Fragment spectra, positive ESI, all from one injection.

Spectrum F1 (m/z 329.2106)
BIG PEAKS (> 30 %) | 159.0804 [C11H11O+]; 311.1997 [C21H27O2+ loss of H2O]; 329.2112 [C21H29O3+ (precursor)]
MID-SIZE PEAKS (10–30 %) | 81.0700 [C6H9+]; 95.0854 [C7H11+]; 105.0699 [C8H9+]; 107.0857 [C8H11+]; 109.1011 [C8H13+]; 119.0855 [C9H11+]; 145.1013 [C11H13+]; 147.1170 [C11H15+]; 159.1167 [C12H15+]; 161.1326 [C12H17+]; 173.1329 [C13H17+]; 265.1589 [C19H21O+ loss of C2H8O2]; 265.1936
SMALL PEAKS (≤ 10 %) | 283.1696 [C19H23O2+ loss of C2H6O]; 311.1659
Best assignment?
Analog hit: FA 20:5;O | [M+H-H2O]+ | delta +27.9949 | +CO. Ion formula C21H29O3+. Treat the relationship as a lead only. Eluted at 3.4 min.

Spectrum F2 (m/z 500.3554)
BIG PEAKS (> 30 %) | 86.0965 [C5H12N+]; 253.1658 [C12H21N4O2+]; 500.3555 [C23H46N7O5+ (precursor)]
MID-SIZE PEAKS (10–30 %) | 70.0654 [C4H8N+]; 72.0811 [C4H10N+]; 115.0865 [C5H11N2O+]; 211.1550 [C10H19N4O+]; 270.1920 [C12H24N5O2+]; 288.2035 [C12H26N5O3+]; 387.2713 [C17H35N6O4+]
SMALL PEAKS (≤ 10 %) | 112.0868 [C5H10N3+]; 113.0711 [C5H9N2O+]; 131.1178 [C6H15N2O+]; 185.1029 [C7H13N4O2+]; 231.1710 [C11H23N2O3+]; 257.1620; 352.2339 [C17H30N5O3+]; 370.2444 [C17H32N5O4+]
Best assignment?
C23H46N7O5+; most likely C23H45N7O5 as [M+H]+. No structure assigned. Eluted at 2.6 min.

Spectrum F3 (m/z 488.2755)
BIG PEAKS (> 30 %) | 70.0655 [C4H8N+]; 72.0810 [C4H10N+]; 222.1124 [C12H16NO3+]; 236.1285 [C13H18NO3+]; 488.2743 [C26H38N3O6+ (precursor)]
MID-SIZE PEAKS (10–30 %) | 84.0807 [C5H10N+]; 86.0968 [C5H12N+]; 137.0596 [C8H9O2+]
SMALL PEAKS (≤ 10 %) | 76.9632; 107.8519; 112.1122 [C7H14N+]; 120.1533; 129.1388 [C7H17N2+]; 164.0694; 235.1455; 306.2187; 371.3795; 482.2648
Best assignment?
The ion is C26H38N3O6+. Eluted at 2.7 min.

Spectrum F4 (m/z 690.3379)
BIG PEAKS (> 30 %) | 70.0654 [C4H8N+]; 213.1234 [C10H17N2O3+]
MID-SIZE PEAKS (10–30 %) | 116.0706 [C5H10NO2+]
SMALL PEAKS (≤ 10 %) | 212.0745 [C10H14NO2S+]; 230.0856; 248.0951 [C10H18NO4S+]; 301.1216; 311.1062; 329.1161
Annotation?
The ion is C30H52N5O11S+. Eluted at 3.1 min.

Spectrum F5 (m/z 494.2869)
BIG PEAKS (> 30 %) | 184.0733 [C5H15NO4P+]
MID-SIZE PEAKS (10–30 %) | 86.0965 [C5H12N+]; 104.1071 [C5H14NO+]
SMALL PEAKS (≤ 10 %) | 124.9997 [C2H6O4P+]
What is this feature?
The ion is C23H45NO8P+. Eluted at 3.6 min.

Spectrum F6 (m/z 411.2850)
BIG PEAKS (> 30 %) | 72.0811 [C4H10N+]; 86.0965 [C5H12N+]; 375.2647 [C22H35N2O3+ loss of 2 H2O]; 393.2747 [C22H37N2O4+ loss of H2O]
MID-SIZE PEAKS (10–30 %) | 70.0655 [C4H8N+]; 84.0810 [C5H10N+]; 114.0663; 123.0793; 280.1328; 281.1312; 393.4839; 411.2838 [C22H39N2O5+ (precursor)]
SMALL PEAKS (≤ 10 %) | 63.9509; 91.9000; 94.9892; 109.8958; 129.1025 [C6H13N2O+]; 130.0865 [C6H12NO2+]
Best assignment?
The ion is C22H39N2O5+. Eluted at 2.9 min.

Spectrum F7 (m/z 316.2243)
BIG PEAKS (> 30 %) | 86.0965 [C5H12N+]; 109.1010 [C8H13+]; 157.1335 [C8H17N2O+]
MID-SIZE PEAKS (10–30 %) | 84.0809 [C5H10N+]; 185.1286 [C9H17N2O2+]; 298.1152
SMALL PEAKS (≤ 10 %) | 70.0654 [C4H8N+]; 72.0809 [C4H10N+]; 123.0439 [C7H7O2+]; 132.1012 [C6H14NO2+]; 137.0962 [C9H13O+]; 149.0600 [C9H9O2+]; 150.0634; 211.0752; 239.0708; 257.0802; 280.1061; 281.0820
What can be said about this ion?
C15H30N3O4+; most likely C15H29N3O4 as [M+H]+. No structure assigned. Eluted at 2.7 min.
Possible structures for C15H29N3O4 [M+H]+ (probability): 0.13 Leu-Ala-Leu, CC(C)CC(N)C(=O)NC(C)C(=O)NC(CC(C)C)C(=O)O | 0.87 none of these

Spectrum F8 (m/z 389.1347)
BIG PEAKS (> 30 %) | 164.0343 [C8H6NO3+]; 224.0554 [C10H10NO5+]
MID-SIZE PEAKS (10–30 %) | 70.0656 [C4H8N+]; 84.0808 [C5H10N+]; 86.0964 [C5H12N+]
SMALL PEAKS (≤ 10 %) | 72.0810; 126.0550; 150.0551; 173.1289; 178.0500 [C9H8NO3+]; 206.0450
Which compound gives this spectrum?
C19H21N2O7+; most likely C19H20N2O7 as [M+H]+. No structure assigned. Eluted at 2.6 min.

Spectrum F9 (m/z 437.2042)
BIG PEAKS (> 30 %) | 437.2046 [C23H30N2NaO5+ (precursor)]
MID-SIZE PEAKS (10–30 %) | 84.0810 [C5H10N+]
SMALL PEAKS (≤ 10 %) | 72.0809 [C4H10N+]; 85.0647 [C5H9O+]; 86.0964 [C5H12N+]; 120.0808 [C8H10N+]; 129.1022 [C6H13N2O+]; 130.0858 [C6H12NO2+]; 228.1003 [C12H15NNaO2+]; 278.9117; 290.2114 [C18H28NO2+]; 308.2216; 318.0638; 422.1798; 430.5175
Which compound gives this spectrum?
C23H30N2NaO5+; most likely C23H30N2O5 as [M+Na]+. No structure assigned. Another ion of the same compound would help confirm this. Eluted at 3.3 min.

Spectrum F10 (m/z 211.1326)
BIG PEAKS (> 30 %) | 81.0702 [C6H9+]; 105.0699 [C8H9+]; 107.0491; 119.0855 [C9H11+ loss of C3H8O3]; 123.1168 [C9H15+ loss of C3H4O3]; 147.1168 [C11H15+ loss of CH2O2 + H2O]; 157.1014 [C12H13+ loss of 3 H2O]; 175.1118 [C12H15O+ loss of 2 H2O]
MID-SIZE PEAKS (10–30 %) | 67.0546 [C5H7+]; 91.0543 [C7H7+]; 93.0698 [C7H9+]; 95.0854 [C7H11+]; 121.1011 [C9H13+ loss of C3H6O3]; 149.0962; 165.1274 [C11H17O+ loss of CH2O2]; 169.1011; 193.1225 [C12H17O2+ loss of H2O]; 211.1312 [C12H19O3+ (precursor)]
What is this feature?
Level 3: related to FA 12:2;O2, with -H2O (-18.0106 Da). Ion formula C12H19O3+. The formula is firmer than the structure. Eluted at 3.4 min.

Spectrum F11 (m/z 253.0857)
BIG PEAKS (> 30 %) | 211.0756 [C14H11O2+ loss of C2H2O]; 253.0857 [C16H13O3+ (precursor)]
SMALL PEAKS (≤ 10 %) | 78.8933; 81.0700; 119.0861
Which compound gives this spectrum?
The ion is C16H13O3+. Eluted at 3.9 min.
Possible structures for C16H12O3 [M+H]+ (probability): 0.07 (9-oxo-10H-anthracen-2-yl) acetate, CC(=O)Oc1ccc2c(c1)C(=O)c1ccccc1C2 | 0.04 (3-phenyl-1-benzofuran-5-yl) acetate, CC(=O)Oc1ccc2occ(-c3ccccc3)c2c1 | 0.04 1-(7-acetyldibenzofuran-3-yl)ethanone, CC(=O)c1ccc2c(c1)oc1cc(C(C)=O)ccc12 | 0.85 none of these

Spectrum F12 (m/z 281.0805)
BIG PEAKS (> 30 %) | 107.0491 [C7H7O+]; 133.0647 [C9H9O+]; 187.0753; 263.1063
MID-SIZE PEAKS (10–30 %) | 145.0647 [C10H9O+]; 161.0597 [C10H9O2+]; 239.1066
SMALL PEAKS (≤ 10 %) | 159.0805; 219.0801; 221.0963; 235.1115; 237.0910
Annotation?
The ion is C17H13O4+. Eluted at 3.3 min.

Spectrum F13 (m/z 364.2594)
BIG PEAKS (> 30 %) | 72.0810 [C4H10N+]; 128.1070 [C7H14NO+]; 364.2594 [C20H34N3O3+ (precursor)]
MID-SIZE PEAKS (10–30 %) | 127.1230 [C7H15N2+]
SMALL PEAKS (≤ 10 %) | 84.0809 [C5H10N+]; 86.0962; 107.0491 [C7H7O+]; 198.1963 [C11H24N3+]; 199.1801 [C11H23N2O+]; 206.1180 [C12H16NO2+]; 216.2074; 220.1328 [C13H18NO2+]; 277.1898; 347.2332 [C20H31N2O3+ loss of NH3]
Which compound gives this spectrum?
C20H34N3O3+; most likely C20H33N3O3 as [M+H]+. No structure assigned. Eluted at 2.6 min.

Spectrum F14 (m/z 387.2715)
BIG PEAKS (> 30 %) | 70.0654 [C4H8N+]; 211.1553 [C10H19N4O+]; 387.2726 [C17H35N6O4+ (precursor)]
MID-SIZE PEAKS (10–30 %) | 60.0561; 72.0811 [C4H10N+]; 84.0809 [C5H10N+]; 86.0965 [C5H12N+]; 112.0868 [C5H10N3+]; 157.1086 [C6H13N4O+]; 169.1341 [C9H17N2O+]; 257.1613 [C11H21N4O3+]; 274.1865 [C11H24N5O3+]; 370.2462 [C17H32N5O4+ loss of NH3]
SMALL PEAKS (≤ 10 %) | 120.0809 [C8H10N+]; 130.0861 [C6H12NO2+]; 140.0819 [C6H10N3O+]; 228.1829; 256.1770 [C11H22N5O2+]
Identity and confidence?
The ion is C17H35N6O4+. Eluted at 2.6 min.

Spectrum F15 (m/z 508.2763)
BIG PEAKS (> 30 %) | 86.0965 [C5H12N+]
MID-SIZE PEAKS (10–30 %) | 120.0807 [C8H10N+]; 140.0707 [C7H10NO2+]; 166.0862 [C9H12NO2+]; 184.1084 [C8H14N3O2+]; 185.0922 [C8H13N2O3+]; 194.0922 [C9H12N3O2+]; 212.1030 [C9H14N3O3+]; 230.1136 [C9H16N3O4+]; 279.1695 [C15H23N2O3+]
SMALL PEAKS (≤ 10 %) | 83.0606 [C4H7N2+]; 101.0708 [C4H9N2O+]; 167.0810 [C8H11N2O2+]; 187.1442 [C9H19N2O2+]; 195.0769 [C9H11N2O3+]; 202.1184 [C8H16N3O3+]; 213.0872 [C9H13N2O4+]; 325.1881
Annotation?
C24H38N5O7+; most likely C24H37N5O7 as [M+H]+. No structure assigned. Eluted at 3.0 min.
Possible structures for C24H37N5O7 [M+H]+ (probability): 0.18 CC(C)CC(NC(=O)C(NC(=O)C(N)CCC(N)=O)C(C)O)C(=O)NC(Cc1ccccc1)C(=O)O (in silico) | 0.82 none of these

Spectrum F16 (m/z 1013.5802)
BIG PEAKS (> 30 %) | 126.0221 [C2H8NO3S+]; 337.2529; 462.2679 [C26H40NO4S+]
MID-SIZE PEAKS (10–30 %) | 209.1317; 227.1427 [C16H19O+]; 319.2423
SMALL PEAKS (≤ 10 %) | 85.9906; 95.0523; 96.9200; 135.1514; 159.1174 [C12H15+]; 184.7910; 208.0633 [C7H14NO4S+]; 974.2572
Which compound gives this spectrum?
The ion is C52H89N2O13S2+. Another ion of the same compound would help confirm this. Eluted at 3.6 min.

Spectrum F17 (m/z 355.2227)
BIG PEAKS (> 30 %) | 82.0652 [C5H8N+]; 84.0809 [C5H10N+]; 355.2230 [C18H31N2O5+ (precursor)]
MID-SIZE PEAKS (10–30 %) | 86.0966 [C5H12N+]; 130.0863 [C6H12NO2+]; 291.2061 [C17H27N2O2+ loss of CH2O2 + H2O]; 309.2164 [C17H29N2O3+ loss of CH2O2]
SMALL PEAKS (≤ 10 %) | 70.0656 [C4H8N+]; 94.0367; 98.0601 [C5H8NO+]; 208.1339 [C12H18NO2+]; 231.0238; 274.1831
Which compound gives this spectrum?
Formula C18H30N2O5 ([M+H]+), rings plus double bonds: 5. No structure assigned. Eluted at 2.9 min.

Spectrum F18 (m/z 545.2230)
BIG PEAKS (> 30 %) | 136.0758 [C8H10NO+]
MID-SIZE PEAKS (10–30 %) | 120.0809 [C8H10N+]; 166.0861 [C9H12NO2+]
SMALL PEAKS (≤ 10 %) | 70.0656 [C4H8N+]; 223.1082 [C11H15N2O3+]; 329.1498 [C18H21N2O4+]
What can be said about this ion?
C26H33N4O9+; most likely C26H32N4O9 as [M+H]+. No structure assigned. Likely class: Polypeptides. Eluted at 2.8 min.
Possible structures for C26H32N4O9 [M+H]+ (probability): 0.19 NC(CCC(=O)O)C(=O)NC(CO)C(=O)NC(Cc1ccc(O)cc1)C(=O)NC(Cc1ccccc1)C(=O)O (in silico) | 0.81 none of these

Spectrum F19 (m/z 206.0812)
BIG PEAKS (> 30 %) | 120.0808 [C8H10N+ loss of C3H2O3]
MID-SIZE PEAKS (10–30 %) | 118.0650 [C8H8N+ loss of C3H4O3]; 146.0600 [C9H8NO+ loss of C2H4O2]; 188.0701 [C11H10NO2+ loss of H2O]; 206.0811 [C11H12NO3+ (precursor)]
SMALL PEAKS (≤ 10 %) | 107.0491 [C7H7O+ loss of C4H5NO2]; 119.0489; 147.0435; 175.0390 [C10H7O3+ loss of CH5N]
What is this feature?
The ion is C11H12NO3+. Eluted at 2.6 min.
Possible structures for C11H11NO3 [M+H]+ (probability): 0.12 3-(2,3-dihydroindol-1-yl)-3-oxopropanoic acid, O=C(O)CC(=O)N1CCc2ccccc21 | 0.03 O=C(O)CC(=O)NC=Cc1ccccc1 (in silico) | 0.85 none of these

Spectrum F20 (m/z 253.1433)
BIG PEAKS (> 30 %) | 81.0699 [C6H9+]; 93.0699 [C7H9+]; 121.0648 [C8H9O+]; 139.0752 [C8H11O2+]; 175.1117 [C12H15O+ loss of C2H6O3]; 189.1273 [C13H17O+ loss of CH2O2 + H2O]; 193.1223 [C12H17O2+ loss of C2H4O2]; 199.1119 [C14H15O+ loss of 3 H2O]; 217.1221 [C14H17O2+ loss of 2 H2O]; 235.1325 [C14H19O3+ loss of H2O]; 253.1401
MID-SIZE PEAKS (10–30 %) | 107.0857 [C8H11+]; 109.0650 [C7H9O+]; 123.0440 [C7H7O2+]; 127.0754 [C7H11O2+]; 147.1165 [C11H15+]; 171.1166 [C13H15+ loss of CH6O4]; 207.1378 [C13H19O2+ loss of CH2O2]
What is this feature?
The ion is C14H21O4+. Eluted at 3.2 min.

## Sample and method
Organism or sample type: Mus musculus
Acquired on: Q Exactive
Study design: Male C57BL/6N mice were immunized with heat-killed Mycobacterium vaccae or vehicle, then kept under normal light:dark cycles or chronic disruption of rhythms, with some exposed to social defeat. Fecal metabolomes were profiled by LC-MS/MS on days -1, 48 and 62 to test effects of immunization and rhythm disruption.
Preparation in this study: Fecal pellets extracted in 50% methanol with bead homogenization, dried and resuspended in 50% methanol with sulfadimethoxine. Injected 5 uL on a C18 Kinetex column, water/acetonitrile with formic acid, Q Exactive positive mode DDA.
Time: day -1
Strain: C57BL/6N
Method: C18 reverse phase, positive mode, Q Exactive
Setting: normal light:dark cycle
Latitude and longitude as deposited: 40.10 N, 107.25 W
Social defeat: SD
Material: feces
Treatment: vehicle (borate-buffered saline)
Dataset: ONR Primary - Stool
